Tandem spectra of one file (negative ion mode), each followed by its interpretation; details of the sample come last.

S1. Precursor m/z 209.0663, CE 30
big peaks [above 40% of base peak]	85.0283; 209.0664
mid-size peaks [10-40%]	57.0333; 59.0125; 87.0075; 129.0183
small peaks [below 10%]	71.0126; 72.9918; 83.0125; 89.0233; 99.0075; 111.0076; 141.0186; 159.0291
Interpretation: C7H13O7-; most likely C7H14O7 as [M-H]-. No structure assigned. Eluted at 511 s.
Peaks: 57.0333 = C3H5O-; 59.0125 = C2H3O2-; 71.0126 = C3H3O2-; 72.9918 = C2HO3-; 83.0125 = C4H3O2-; 85.0283 = C4H5O2-; 87.0075 = C3H3O3-; 89.0233 = C3H5O3-; 99.0075 = C4H3O3-; 111.0076 = C5H3O3- loss of C2H10O4; 129.0183 = C5H5O4- loss of C2H8O3; 141.0186 = C6H5O4- loss of CH8O3; 159.0291 = C6H7O5- loss of CH6O2; 209.0664 = C7H13O7- precursor
Ranked candidates for C7H14O7 [M-H]-: 0.12 2,4,5,6-tetrahydroxy-3-methoxyhexanoic acid, COC(C(O)C(=O)O)C(O)C(O)CO (in silico); 0.03 COC(CO)C(O)C(O)C(O)C(=O)O (in silico); 0.85 other

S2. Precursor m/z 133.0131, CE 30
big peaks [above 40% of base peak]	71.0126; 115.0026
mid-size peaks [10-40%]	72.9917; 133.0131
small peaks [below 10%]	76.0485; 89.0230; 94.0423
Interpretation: Composition C4H5O5-; not identified further. Eluted at 510 s.
Peaks: 71.0126 = C3H3O2- loss of CH2O3; 72.9917 = C2HO3- loss of C2H4O2; 89.0230 = C3H5O3- loss of CO2; 115.0026 = C4H3O4- loss of H2O; 133.0131 = C4H5O5- precursor

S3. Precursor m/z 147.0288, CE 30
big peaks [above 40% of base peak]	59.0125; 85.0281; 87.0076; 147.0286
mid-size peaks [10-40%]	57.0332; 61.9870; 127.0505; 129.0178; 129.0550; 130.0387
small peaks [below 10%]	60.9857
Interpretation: Composition C5H7O5-; not identified further. Eluted at 510 s.
Peaks: 57.0332 = C3H5O- loss of C2H2O4; 59.0125 = C2H3O2- loss of C3H4O3; 85.0281 = C4H5O2- loss of CH2O3; 87.0076 = C3H3O3- loss of C2H4O2; 129.0178 = C5H5O4- loss of H2O; 147.0286 = C5H7O5- precursor

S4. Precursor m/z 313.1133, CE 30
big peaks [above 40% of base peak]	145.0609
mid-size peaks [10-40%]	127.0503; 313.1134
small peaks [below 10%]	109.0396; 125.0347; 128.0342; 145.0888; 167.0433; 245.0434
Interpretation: Composition C10H18N4NaO6-; not identified further. This ion alone may not settle the call. Eluted at 510 s.
Peaks: 127.0503 = C5H7N2O2-; 128.0342 = C5H6NO3-; 313.1134 = C10H18N4NaO6- precursor

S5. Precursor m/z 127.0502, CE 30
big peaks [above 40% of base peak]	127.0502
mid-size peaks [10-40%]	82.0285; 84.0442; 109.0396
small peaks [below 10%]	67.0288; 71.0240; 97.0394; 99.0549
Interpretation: Composition C5H7N2O2-; not identified further. Eluted at 510 s.
Peaks: 67.0288 = C3H3N2- loss of C2H4O2; 71.0240 = C2H3N2O- loss of C3H4O; 82.0285 = C4H4NO- loss of CH3NO; 84.0442 = C4H6NO- loss of HNCO; 97.0394 = C4H5N2O- loss of CH2O; 99.0549 = C4H7N2O- loss of CO; 109.0396 = C5H5N2O- loss of H2O; 127.0502 = C5H7N2O2- precursor

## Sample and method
Sample origin: Arabidopsis thaliana
Mass spectrometer: Thermo Q Exactive HF hybrid Orbitrap
Preparation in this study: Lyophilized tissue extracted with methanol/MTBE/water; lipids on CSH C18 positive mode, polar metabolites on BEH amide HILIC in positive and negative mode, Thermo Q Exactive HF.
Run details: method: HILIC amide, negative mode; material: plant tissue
Data set: Arabidopsis Nit1 knockout metabolomics
